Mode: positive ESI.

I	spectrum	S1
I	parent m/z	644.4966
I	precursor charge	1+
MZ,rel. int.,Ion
89.0596,999,C4H9O2+
133.0859,592,C6H13O3+
57.0702,394,C4H9+
71.0857,359,C5H11+
85.1011,269,C6H13+
177.1120,189,C8H17O4+
87.0439,96,C4H7O2+
117.0909,76,C6H13O2+
73.0649,74,C4H9O+
97.1011,68,C7H13+
447.3466,67,
99.1166,57,C7H15+
95.0854,52,
125.0960,52,
69.0700,51,C5H9+
83.0854,47,C6H11+
227.1274,47,
109.1011,47,
81.0699,40,
90.0628,40,
111.1167,40,C8H15+
134.0891,36,
221.1372,36,C10H21O5+
107.0853,35,
169.1951,32,C12H25+
113.1322,29,C8H17+
448.3474,29,
189.1124,28,
111.0802,27,
121.1013,27,
55.0546,26,C4H7+
257.2472,26,C16H33O2+
301.2720,26,C18H37O3+
67.0544,25,
135.1168,25,
93.0697,25,
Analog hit: Polidocanol | CCCCCCCCCCCCOCCOCCOCCOCCOCCOCCOCCOCCOCCO | [M+NH4]+ | delta +44.0262 | +C2H4O. 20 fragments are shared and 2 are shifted. Ion C32H70NO11+, neutral C32H66O11. The scaffold is a hypothesis. Eluted at 319 s.

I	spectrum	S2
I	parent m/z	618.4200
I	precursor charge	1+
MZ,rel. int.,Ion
73.0285,999,C3H5O2+
89.0596,458,C4H9O2+
71.0857,335,C5H11+
133.0860,267,C6H13O3+
121.0647,209,C8H9O+
85.1011,196,C6H13+
291.2306,167,C19H31O2+
247.2052,154,C17H27O+
57.0703,153,C4H9+
165.0910,149,C10H13O2+
87.0439,89,C4H7O2+
95.0853,74,C7H11+
618.4225,71,C32H60NO10+ (precursor)
147.0804,71,C10H11O+
177.1131,70,C8H17O4+
125.0963,57,
149.0961,57,C10H13O+
81.0698,57,C6H9+
107.0853,57,C8H11+
93.0699,53,C7H9+
292.2350,50,
447.3488,47,
83.0854,47,C6H11+
109.1009,45,C8H13+
135.0803,45,C9H11O+
97.1013,45,C7H13+
69.0700,44,C5H9+
163.1109,42,C11H15O+
205.1061,41,C9H17O5+
209.1177,41,C12H17O3+
121.1013,41,
74.0320,37,
227.1263,37,
248.2091,36,
119.0855,35,
99.0805,34,
Ion formula probably C32H60NO10+. (p = 0.63). Eluted at 328 s.
Possible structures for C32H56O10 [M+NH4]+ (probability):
- 0.10 CCCCCCCCCc1ccc(OCCOCCOCCOCCOCCOCCOCCOCCOC=O)cc1 (in silico)
- 0.04 CCCCCCCCCc1ccc(OCCOCCOCCOCCOCCOCCOCCOCCC(=O)O)cc1
- 0.86 other

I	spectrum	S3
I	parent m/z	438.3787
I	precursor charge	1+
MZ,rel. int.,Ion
89.0596,999,
133.0859,650,
71.0857,508,C5H11+
57.0703,469,C4H9+
239.1484,351,C10H23O6+
85.1011,349,C6H13+
421.3517,260,C23H49O6+
177.1119,117,
422.3550,86,
99.1167,52,C7H15+
134.0892,47,
151.0964,45,C6H15O4+
69.0700,44,C5H9+
195.1228,42,C8H19O5+
240.1517,40,
90.0628,40,
113.1323,33,
111.1167,33,
83.0854,31,
97.1010,30,
72.0891,27,
86.1045,25,
58.0736,20,
Likely formula C23H48O6 ([M+NH4]+, ion C23H52NO6+). (p = 0.99). Eluted at 326 s.
Possible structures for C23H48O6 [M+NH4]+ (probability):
- 0.30 2-[2-[2-[2-(2-tridecoxyethoxy)ethoxy]ethoxy]ethoxy]ethanol, CCCCCCCCCCCCCOCCOCCOCCOCCOCCO
- 0.70 other

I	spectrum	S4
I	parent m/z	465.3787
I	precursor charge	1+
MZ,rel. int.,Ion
89.0596,999,
71.0857,553,C5H11+
133.0859,536,
57.0702,480,C4H9+
85.1011,316,C6H13+
95.0854,165,C7H11+
81.0698,147,C6H9+
177.1143,123,
69.0701,122,C5H9+
447.3507,115,
109.1010,109,C8H13+
97.1011,94,C7H13+
83.0855,84,C6H11+
313.2719,81,
67.0544,78,C5H7+
107.0854,73,C8H11+
121.1010,72,
283.1736,68,C12H27O7+
93.0698,67,C7H9+
95.0489,63,C6H7O+
135.1168,60,C10H15+
99.0438,58,C5H7O2+
123.1168,51,C9H15+
125.0960,51,
119.0855,50,C9H11+
111.0805,49,C7H11O+
99.0803,49,C6H11O+
99.1168,47,C7H15+
111.1169,46,C8H15+
155.0104,45,
109.0658,45,C7H9O+
90.0638,44,
134.0896,44,
97.0648,43,C6H9O+
55.0546,42,C4H7+
239.1482,41,C10H23O6+
Likely formula C25H52O7 ([M+H]+, ion C25H53O7+). (p = 0.93). Eluted at 327 s.
Possible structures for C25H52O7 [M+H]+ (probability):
- 0.30 CCCCCCCCCCCCCOCCOCCOCCOCCOCCOCCO
- 0.12 CC(C)CCCCCCCCCCOCCOCCOCCOCCOCCOCCO
- 0.58 other

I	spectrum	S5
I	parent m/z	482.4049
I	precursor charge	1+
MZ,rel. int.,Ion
89.0596,999,
133.0859,590,
71.0857,484,C5H11+
57.0702,463,C4H9+
85.1011,337,C6H13+
283.1740,205,C12H27O7+
177.1119,175,
465.3783,172,C25H53O7+
466.3818,59,
99.1167,55,C7H15+
69.0701,46,C5H9+
90.0628,44,
134.0891,42,
113.1322,40,
111.1167,36,
447.3460,33,
97.1010,32,
284.1778,32,
117.0910,32,
195.1226,31,
73.0649,31,
83.0854,30,
239.1483,30,
72.0890,26,
86.1044,25,
271.2623,24,
87.0439,24,
125.1325,22,
58.0736,22,
Likely formula C25H52O7 ([M+NH4]+, ion C25H56NO7+). (p = 1.00). Eluted at 325 s.
Possible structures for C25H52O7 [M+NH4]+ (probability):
- 0.30 CCCCCCCCCCCCCOCCOCCOCCOCCOCCOCCO
- 0.11 CC(C)CCCCCCCCCCOCCOCCOCCOCCOCCOCCO
- 0.59 other

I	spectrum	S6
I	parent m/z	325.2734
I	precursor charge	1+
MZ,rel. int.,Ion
95.0853,999,C7H11+
81.0699,848,C6H9+
307.2612,652,C20H35O2+
109.1011,639,C8H13+
67.0544,437,C5H7+
83.0855,402,C6H11+
69.0701,368,C5H9+
97.1011,341,C7H13+
121.1010,341,
107.0853,328,C8H11+
123.1167,319,C9H15+
93.0697,297,C7H9+
57.0702,294,C4H9+
71.0857,279,C5H11+
99.0802,241,C6H11O+
135.1166,239,C10H15+
289.2561,201,
55.0546,194,C4H7+
133.1009,189,C10H13+
307.1930,187,
129.0546,186,
125.0974,182,
97.0646,180,C6H9O+
95.0157,175,
149.1322,174,C11H17+
223.0755,169,
119.0853,168,C9H11+
308.2645,168,
71.0493,163,C4H7O+
85.0647,153,C5H9O+
251.0732,149,
79.0543,147,C6H7+
123.0804,142,
105.0695,137,C8H9+
111.1167,136,C8H15+
137.0961,131,
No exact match. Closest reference: FA 16:1 ([M+H-H2O]+ 237.2213), shifted by +88.0524 (+C4H8O2). 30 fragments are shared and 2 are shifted. Ion formula C20H37O3+. The scaffold is a hypothesis. Eluted at 307 s.

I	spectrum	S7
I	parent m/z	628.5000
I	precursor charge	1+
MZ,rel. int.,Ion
89.0596,999,C4H9O2+
133.0859,681,C6H13O3+
71.0857,449,C5H11+
57.0702,398,C4H9+
85.1011,320,C6H13+
177.1121,199,C8H17O4+
447.3460,92,
95.0853,87,
83.0855,85,C6H11+
69.0701,84,C5H9+
109.1010,77,
125.0959,75,
117.0909,75,C6H13O2+
81.0699,71,
87.0439,71,C4H7O2+
97.1010,70,C7H13+
107.0854,62,
153.0909,56,
93.0698,52,
73.0650,50,C4H9O+
99.1168,45,C7H15+
90.0627,44,
121.1010,44,
134.0891,43,
149.0961,42,
221.1413,41,
611.4729,40,C32H67O10+
167.1070,40,
119.0855,39,
97.0649,39,
183.1015,37,
151.1134,37,
111.0805,36,
123.0802,36,
67.0545,34,
95.0489,34,
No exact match. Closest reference: Polidocanol, CCCCCCCCCCCCOCCOCCOCCOCCOCCOCCOCCOCCOCCO ([M+NH4]+ 600.4681), shifted by +28.0313 (+C2H4). (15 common, 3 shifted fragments) So [M+NH4]+ of C32H66O10. Treat the relationship as a lead only. Eluted at 329 s.

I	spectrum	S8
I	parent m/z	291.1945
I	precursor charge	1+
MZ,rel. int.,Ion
165.0909,999,C10H13O2+
291.1936,865,C18H27O3+ (precursor)
193.1224,604,C12H17O2+
151.1115,560,C10H15O+
275.1994,456,
107.0854,440,C8H11+
81.0699,385,C6H9+
125.0961,384,
67.0545,363,C5H7+
71.0857,351,C5H11+
93.0698,341,C7H9+
95.0490,324,C6H7O+
109.1012,321,C8H13+
95.0854,315,C7H11+
79.0542,292,C6H7+
97.0647,283,C6H9O+
149.0959,254,C10H13O+
245.1890,249,
99.0804,245,C6H11O+
177.1273,225,C12H17O+
119.0856,213,C9H11+
171.1035,201,
145.1010,199,C11H13+
135.0803,197,C9H11O+
133.1011,196,C10H13+
55.0546,192,C4H7+
163.1118,189,C11H15O+
55.0182,180,C3H3O+
105.0697,175,C8H9+
147.1168,166,C11H15+
69.0701,151,C5H9+
97.1010,150,
83.0854,148,C6H11+
121.1012,148,
91.0541,147,C7H7+
137.0962,146,C9H13O+
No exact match. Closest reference: FA 18:4 ([M+H]+ 277.2162), shifted by +13.9793 (+O -H2). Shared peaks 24, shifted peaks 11. So [M+H]+ of C18H26O3. Treat the relationship as a lead only. Eluted at 307 s.

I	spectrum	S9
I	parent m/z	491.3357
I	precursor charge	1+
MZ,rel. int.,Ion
491.3367,999,C29H47O6+ (precursor)
81.0699,159,C6H9+
95.0853,156,C7H11+
109.1011,154,C8H13+
89.0597,148,
57.0702,124,C4H9+
107.0854,107,C8H11+
71.0857,92,C5H11+
93.0697,87,C7H9+
69.0700,84,C5H9+
121.1010,81,
127.1132,80,
133.0860,80,
67.0544,79,C5H7+
133.1011,78,C10H13+
135.1167,77,C10H15+
147.1166,77,C11H15+
125.0964,77,
99.0804,67,C6H11O+
83.0855,65,C6H11+
119.0854,64,C9H11+
145.1012,58,C11H13+
97.0648,57,C6H9O+
97.1013,51,C7H13+
149.1323,50,C11H17+
109.0645,50,C7H9O+
163.0733,47,
99.0437,47,C5H7O2+
447.3517,47,
105.0708,44,C8H9+
123.1181,44,
95.0500,42,C6H7O+
149.0979,42,
55.0550,41,C4H7+
209.1196,39,
59.0499,37,C3H7O+
Formula only (level 4): ion C29H47O6+; adduct uncertain. Eluted at 328 s.

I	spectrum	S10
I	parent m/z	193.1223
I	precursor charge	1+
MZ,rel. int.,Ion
193.1223,999,C12H17O2+ (precursor)
135.0441,199,C8H7O2+
161.0594,188,
81.0698,173,C6H9+
105.0698,171,C8H9+
133.0648,165,C9H9O+
95.0855,149,C7H11+
135.1168,136,C10H15+
133.1013,132,C10H13+
107.0865,130,C8H11+
93.0697,124,C7H9+
95.0498,99,C6H7O+
123.0452,98,C7H7O2+
175.1502,96,
119.0868,91,
67.0549,89,C5H7+
147.1185,89,
109.1022,86,C8H13+
149.0616,83,
167.0722,79,
148.9789,73,
112.9679,69,
123.1183,68,
69.0706,66,C5H9+
109.0659,65,C7H9O+
107.9608,64,
137.0611,61,
135.0818,58,
58.0658,53,
139.1126,46,C9H15O+
57.0705,36,C4H9+
55.0549,35,C4H7+
121.1020,33,
149.0972,32,C10H13O+
83.0494,32,C5H7O+
85.0653,30,C5H9O+
Composition C12H17O2+; not identified further. (p = 1.00). Eluted at 306 s.

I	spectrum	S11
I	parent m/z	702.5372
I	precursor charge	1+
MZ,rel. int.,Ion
89.0596,999,C4H9O2+
133.0859,606,C6H13O3+
71.0857,417,C5H11+
57.0702,372,C4H9+
85.1011,264,C6H13+
177.1120,182,C8H17O4+
87.0440,111,C4H7O2+
227.1274,98,C12H19O4+
117.0910,85,C6H13O2+
73.0649,73,C4H9O+
97.1011,69,C7H13+
184.0733,68,
125.0962,64,
69.0701,53,C5H9+
83.0854,50,C6H11+
99.1168,46,C7H15+
447.3458,44,
189.1122,42,C9H17O4+
90.0628,40,
111.1166,40,
221.1376,37,
113.1323,36,
134.0890,32,
131.0703,32,
315.2887,25,
55.0546,25,
95.0853,24,
175.0961,24,
67.0545,24,
72.0889,23,
415.2293,23,
81.0698,21,
107.0855,21,
Likely formula C35H72O12 ([M+NH4]+, ion C35H76NO12+). (p = 0.95). Eluted at 325 s.
Possible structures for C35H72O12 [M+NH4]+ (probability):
- 0.30 CCCCCCCCCCCCCOCCOCCOCCOCCOCCOCCOCCOCCOCCOCCOCCO
- 0.08 CC(C)CCCCCCCCCCOCCOCCOCCOCCOCCOCCOCCOCCOCCOCCOCCO
- 0.62 other

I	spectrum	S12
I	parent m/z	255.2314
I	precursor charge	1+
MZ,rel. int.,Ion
69.0701,999,C5H9+
83.0855,893,C6H11+
57.0703,841,C4H9+
71.0857,776,C5H11+
95.0854,761,C7H11+
97.1011,714,C7H13+
135.1168,702,C10H15+
81.0699,659,C6H9+
219.2104,637,C16H27+
97.0647,637,C6H9O+
121.1012,629,
109.1011,542,C8H13+
107.0854,490,C8H11+
149.1324,486,
93.0698,458,C7H9+
85.1011,406,C6H13+
163.1478,383,
55.0546,365,C4H7+
237.2211,327,C16H29O+
67.0545,301,C5H7+
139.1117,290,C9H15O+
125.0960,273,
123.1167,239,C9H15+
111.0803,238,C7H11O+
153.1274,215,C10H17O+
79.0543,181,C6H7+
111.1167,172,C8H15+
237.1852,170,
167.1430,166,C11H19O+
177.1638,165,C13H21+
125.0597,159,
137.1324,157,C10H17+
220.2140,146,
99.0806,143,C6H11O+
113.0595,135,C6H9O2+
83.0491,132,C5H7O+
Composition C16H31O2+; not identified further. (p = 1.00). Eluted at 306 s.

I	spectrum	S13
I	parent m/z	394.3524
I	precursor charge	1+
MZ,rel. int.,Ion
89.0596,999,
195.1227,641,C8H19O5+
71.0857,626,C5H11+
57.0702,585,C4H9+
133.0859,482,
85.1011,394,C6H13+
377.3257,385,C21H45O5+
378.3297,111,
177.1119,111,
107.0701,84,C4H11O3+
151.0963,71,C6H15O4+
196.1260,67,
99.1167,45,C7H15+
90.0629,44,
72.0890,38,
69.0701,37,
134.0893,35,
86.1044,33,
58.0736,33,
113.1322,33,
83.0855,32,
111.1167,32,
97.1011,30,
95.0854,28,
81.0698,26,
111.0438,26,
Likely formula C21H44O5 ([M+NH4]+, ion C21H48NO5+). (p = 0.99). Eluted at 327 s.
Possible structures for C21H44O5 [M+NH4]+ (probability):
- 0.30 2-[2-[2-(2-tridecoxyethoxy)ethoxy]ethoxy]ethanol, CCCCCCCCCCCCCOCCOCCOCCOCCO
- 0.05 2-[2-[2-[2-(11-methyldodecoxy)ethoxy]ethoxy]ethoxy]ethanol, CC(C)CCCCCCCCCCOCCOCCOCCOCCO
- 0.65 other

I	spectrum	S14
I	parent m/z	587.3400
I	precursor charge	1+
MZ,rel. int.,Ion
227.1274,999,C12H19O4+
125.0961,805,
59.0495,750,C3H7O+
189.1121,561,C9H17O4+
97.1011,436,C7H13+
109.1011,328,C8H13+
107.0854,324,C8H11+
399.2379,280,C21H35O7+
245.1375,266,C12H21O5+
67.0544,253,C5H7+
81.0699,239,C6H9+
83.0855,207,C6H11+
95.0854,207,C7H11+
93.0697,200,C7H9+
55.0546,171,C4H7+
153.0909,160,C9H13O2+
123.0804,158,
143.1065,157,C8H15O2+
447.3472,148,C28H47O4+
171.1019,146,C9H15O3+
109.0647,135,C7H9O+
85.0647,130,C5H9O+
79.0542,127,C6H7+
397.2280,127,
135.0804,122,C9H11O+
121.1011,120,
83.0491,120,C5H7O+
291.1945,117,C18H27O3+
99.0439,113,C5H7O2+
228.1308,113,
149.0979,111,
111.0804,109,C7H11O+
71.0493,107,C4H7O+
97.0647,106,C6H9O+
95.0491,104,C6H7O+
173.1179,104,C9H17O3+
Composition C30H51O11+; not identified further. Another ion of the same compound would help confirm this. (p = 0.94). Eluted at 300 s.

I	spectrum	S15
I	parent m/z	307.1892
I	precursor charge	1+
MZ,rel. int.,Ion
71.0857,999,C5H11+
99.0803,868,C6H11O+
193.1223,586,C12H17O2+
191.1065,537,C12H15O2+
291.1947,314,
81.0699,296,C6H9+
307.1934,288,C18H27O4+ (precursor)
95.0854,265,C7H11+
67.0545,179,C5H7+
107.0855,177,C8H11+
289.1838,170,
165.0909,158,C10H13O2+
109.1012,156,C8H13+
69.0701,145,C5H9+
123.0805,137,
209.1169,135,C12H17O3+
93.0697,134,C7H9+
149.0960,131,C10H13O+
97.0648,130,C6H9O+
125.0961,129,
121.1011,126,
57.0703,118,C4H9+
83.0855,117,C6H11+
119.0854,117,C9H11+
163.1114,110,C11H15O+
133.1011,102,C10H13+
85.0647,99,C5H9O+
135.0803,98,C9H11O+
105.0698,97,C8H9+
219.1412,97,
151.1117,96,C10H15O+
131.0856,95,C10H11+
173.0964,95,C12H13O+
97.1013,93,C7H13+
109.0649,89,C7H9O+
137.0960,87,C9H13O+
Composition C18H27O4+; not identified further. (p = 1.00). Eluted at 299 s.

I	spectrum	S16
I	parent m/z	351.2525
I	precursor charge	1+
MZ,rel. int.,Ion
179.1428,999,C12H19O+
71.0857,777,C5H11+
81.0699,776,C6H9+
93.0697,715,C7H9+
95.0854,712,C7H11+
135.1168,660,C10H15+
99.0803,601,C6H11O+
261.2205,576,C18H29O+
121.1011,570,
107.0854,568,C8H11+
67.0545,505,C5H7+
277.2151,465,C18H29O2+
79.0542,395,C6H7+
109.1011,383,C8H13+
149.1323,354,C11H17+
151.1115,353,C10H15O+
161.1322,327,C12H17+
133.1011,326,C10H13+
119.0854,286,C9H11+
105.0697,264,C8H9+
243.2100,249,C18H27+
147.1167,245,C11H15+
91.0540,221,C7H7+
83.0855,219,C6H11+
69.0700,214,C5H9+
145.1010,214,C11H13+
131.0855,210,C10H11+
173.1323,196,C13H17+
163.1478,193,C12H19+
180.1463,160,
123.1167,159,C9H15+
159.1188,157,
57.0338,154,C3H5O+
163.1116,149,C11H15O+
95.0489,132,C6H7O+
97.1010,127,C7H13+
Composition C21H35O4+; not identified further. (p = 1.00). Eluted at 302 s.

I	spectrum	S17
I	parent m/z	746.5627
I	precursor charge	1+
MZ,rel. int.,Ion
89.0596,999,C4H9O2+
133.0859,612,C6H13O3+
71.0857,395,C5H11+
57.0702,368,C4H9+
85.1011,279,C6H13+
177.1120,185,C8H17O4+
87.0439,129,C4H7O2+
117.0908,99,C6H13O2+
73.0649,76,C4H9O+
69.0701,48,C5H9+
90.0628,47,
111.1167,45,C8H15+
131.0702,43,C6H11O3+
97.1010,42,C7H13+
447.3470,41,
134.0892,40,
99.1167,40,C7H15+
113.1323,36,
83.0855,34,
221.1380,33,
227.1275,24,
125.1324,22,
161.1171,22,
72.0890,22,
315.2881,21,
175.0962,21,
Likely formula C37H76O13 ([M+NH4]+, ion C37H80NO13+). Likely class: Organooxygen compounds. (p = 0.98). Eluted at 323 s.
Possible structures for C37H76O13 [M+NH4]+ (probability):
- 0.30 CCCCCCCCCCCCCOCCOCCOCCOCCOCCOCCOCCOCCOCCOCCOCCOCCO
- 0.06 CC(C)CCCCCCCCCCOCCOCCOCCOCCOCCOCCOCCOCCOCCOCCOCCOCCO
- 0.64 other

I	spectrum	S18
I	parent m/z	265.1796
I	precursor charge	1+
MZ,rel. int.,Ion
195.1016,999,C11H15O3+
265.1789,504,C16H25O3+ (precursor)
125.0233,447,C6H5O3+
71.0857,304,C5H11+
95.0853,262,C7H11+
99.0802,222,C6H11O+
81.0699,213,C6H9+
147.0804,205,C10H11O+
196.1051,182,
57.0702,162,C4H9+
67.0545,145,C5H7+
109.1011,145,C8H13+
139.0389,136,C7H7O3+
165.0910,136,C10H13O2+
149.0959,129,C10H13O+
107.0855,127,C8H11+
121.1011,126,
93.0697,123,C7H9+
247.1690,118,C16H23O2+
119.0854,107,C9H11+
135.0802,104,C9H11O+
83.0856,103,C6H11+
85.0654,95,C5H9O+
55.0546,93,C4H7+
209.1174,92,C12H17O3+
220.9058,91,
69.0702,90,C5H9+
123.0804,86,
99.0438,81,C5H7O2+
167.1065,79,C10H15O2+
133.1026,79,
111.0815,75,C7H11O+
79.0544,72,C6H7+
249.1520,71,
123.0440,69,C7H7O2+
147.1183,69,
Composition C16H25O3+; not identified further. (p = 0.98). Eluted at 301 s.

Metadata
Organism: Homo sapiens
Acquired on: Q Exactive
Preparation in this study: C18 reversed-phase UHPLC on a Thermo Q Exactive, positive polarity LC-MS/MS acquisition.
Material: feces
Method: C18 RP-UHPLC, positive mode, Q Exactive
Title: ONR HumanStudy
MassIVE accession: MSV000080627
